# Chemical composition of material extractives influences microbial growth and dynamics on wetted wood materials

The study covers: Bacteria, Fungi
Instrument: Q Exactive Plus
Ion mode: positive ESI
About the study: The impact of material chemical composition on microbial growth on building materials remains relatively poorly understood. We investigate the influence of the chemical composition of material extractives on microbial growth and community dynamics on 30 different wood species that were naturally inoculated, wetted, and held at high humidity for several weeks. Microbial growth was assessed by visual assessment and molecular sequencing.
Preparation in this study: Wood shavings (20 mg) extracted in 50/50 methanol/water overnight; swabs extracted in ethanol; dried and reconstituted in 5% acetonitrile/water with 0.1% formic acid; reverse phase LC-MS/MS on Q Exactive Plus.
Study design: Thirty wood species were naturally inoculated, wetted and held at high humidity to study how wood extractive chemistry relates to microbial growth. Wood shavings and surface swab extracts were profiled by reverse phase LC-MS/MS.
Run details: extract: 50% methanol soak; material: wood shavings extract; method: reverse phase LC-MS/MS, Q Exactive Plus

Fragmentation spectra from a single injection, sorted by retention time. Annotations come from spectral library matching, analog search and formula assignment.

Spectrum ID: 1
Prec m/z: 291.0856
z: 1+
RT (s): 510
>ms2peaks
[123.0438,469] "C7H7O2+"
[139.0387,1000] "C7H7O3+"
[147.0438,204] "C9H7O2+"
[161.0599,33] "C10H9O2+"
[165.0545,103] "C9H9O3+"
[207.0648,98] "C11H11O4+ loss of C4H4O2"
Interpretation: Putatively epicatechin (C15H14O6, [M+H]+): Oc1cc(O)c2c(c1)OC(c1ccc(O)c(O)c1)C(O)C2 Could also be 3`,4,4`,5,7-Pentahydroxyflavan (Oc1cc(O)c2c(c1)OC(c1ccc(O)c(O)c1)CC2O).

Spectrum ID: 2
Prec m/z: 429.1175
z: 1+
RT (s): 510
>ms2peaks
[123.0439,118] "C7H7O2+"
[139.0389,1000] "C7H7O3+"
[151.0389,31]
[163.0386,124] "C9H7O3+"
[259.0600,34]
[273.0746,322] "C15H13O5+"
[344.1501,31]
[358.2336,35]
Interpretation: Tentative composition C22H21O9+.

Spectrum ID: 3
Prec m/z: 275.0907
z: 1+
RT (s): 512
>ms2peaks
[107.0490,300] "C7H7O+ hydroxybenzyl"
[139.0388,1000] "C7H7O3+"
[140.0423,38]
[145.0646,65] "C10H9O+"
[149.0595,248] "C9H9O2+"
[191.0700,101] "C11H11O3+ loss of C4H4O2"
Interpretation: C15H14O5, seen as [M+H]+. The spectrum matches Afzelechin, Oc1ccc(C2Oc3cc(O)cc(O)c3CC2O)cc1 (MSI level 2). A positional isomer or stereoisomer could give the same spectrum.

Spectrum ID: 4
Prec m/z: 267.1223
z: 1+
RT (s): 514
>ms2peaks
[129.0696,38]
[131.0854,82] "C10H11+"
[157.0647,48] "C11H9O+"
[159.0803,245] "C11H11O+"
[161.0960,66] "C11H13O+"
[171.0799,33]
[187.0753,195] "C12H11O2+ loss of C2H8O3"
[189.0907,101] "C12H13O2+ loss of C2H6O3"
[204.0779,89]
[219.1014,56] "C13H15O3+ loss of CH4O2"
[221.1169,55] "C13H17O3+ loss of CH2O2"
[231.1013,78] "C14H15O3+ loss of 2 H2O"
[249.1117,1000] "C14H17O4+ loss of H2O"
[250.1157,92]
Interpretation: Likely formula C14H18O5 ([M+H]+, ion C14H19O5+).

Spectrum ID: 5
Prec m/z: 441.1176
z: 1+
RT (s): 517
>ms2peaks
[123.0439,641] "C7H7O2+"
[139.0389,142] "C7H7O3+"
[147.0440,236] "C9H7O2+"
[151.0390,97] "C8H7O3+"
[163.0386,74] "C9H7O3+"
[165.0546,152] "C9H9O3+"
[179.0338,64] "C9H7O4+"
[197.0810,68] "C10H13O4+"
[229.0497,52] "C13H9O4+"
[243.0645,57] "C14H11O4+"
[249.1118,140]
[250.1151,166]
[251.1175,197]
[255.0644,43] "C15H11O4+"
[271.0598,1000] "C15H11O5+"
[272.0627,45]
[289.0708,104] "C15H13O6+"
[301.0722,49]
Interpretation: Likely formula C23H20O9 ([M+H]+, ion C23H21O9+).

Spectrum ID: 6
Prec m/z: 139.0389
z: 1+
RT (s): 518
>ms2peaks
[56.9650,394]
[65.0385,330] "C5H5+ loss of C2H2O3"
[69.0698,50]
[83.0487,76] "C5H7O+ loss of C2O2"
[93.0335,377] "C6H5O+ loss of CH2O2"
[93.0696,142]
[95.0488,74] "C6H7O+ loss of CO2"
[97.0644,62]
[98.9610,166]
[111.0439,1000] "C6H7O2+ loss of CO"
[121.0280,69] "C7H5O2+ loss of H2O"
[121.1007,76]
[125.0232,486] "C6H5O3+ loss of CH2"
[139.0389,880] "C7H7O3+ (precursor)"
Interpretation: The ion is C7H7O3+. May be an in-source fragment.

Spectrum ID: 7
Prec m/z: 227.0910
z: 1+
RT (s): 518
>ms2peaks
[95.0488,406] "C6H7O+"
[109.1010,78] "C8H13+"
[121.0646,74] "C8H9O+"
[123.0438,415] "C7H7O2+"
[125.0960,77] "C8H13O+"
[140.0467,459] "C7H8O3+•"
[145.9296,98]
[149.0596,240] "C9H9O2+ loss of C2H6O3"
[149.0956,76] "C10H13O+ loss of CH2O4"
[155.0698,480] "C8H11O3+ loss of C3H4O2"
[163.9399,99]
[167.0702,1000] "C9H11O3+ loss of C2H4O2"
[170.0574,174] "C8H10O4+•"
[177.0547,268] "C10H9O3+ loss of CH6O2"
[181.0495,290] "C9H9O4+ loss of C2H6O"
[181.0852,164] "C10H13O3+ loss of CH2O2"
[183.0649,79] "C9H11O4+ loss of C2H4O"
[209.0812,103] "C11H13O4+ loss of H2O"
Interpretation: Likely formula C11H14O5 ([M+H]+, ion C11H15O5+).
Candidates for C11H14O5 [M+H]+, with the chance of each: COc1cc(C(=O)CCO)cc(OC)c1O: 15%; something else: 85%

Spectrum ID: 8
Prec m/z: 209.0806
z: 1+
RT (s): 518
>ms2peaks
[84.9596,139]
[91.0543,89] "C7H7+"
[93.0335,156] "C6H5O+"
[93.0699,125] "C7H9+"
[95.0491,121] "C6H7O+"
[102.9296,66]
[103.0543,93] "C8H7+"
[103.9504,79]
[106.0412,662] "C7H6O+•"
[107.1112,65]
[109.0648,160] "C7H9O+"
[121.0646,749] "C8H9O+ loss of C3H4O3"
[125.0595,124] "C7H9O2+ loss of C4H4O2"
[143.8952,99]
[149.0594,1000] "C9H9O2+ loss of C2H4O2"
[153.0909,166] "C9H13O2+ loss of C2O2"
[177.0550,280] "C10H9O3+ loss of CH4O"
[181.0873,96]
Interpretation: The ion is C11H13O4+.
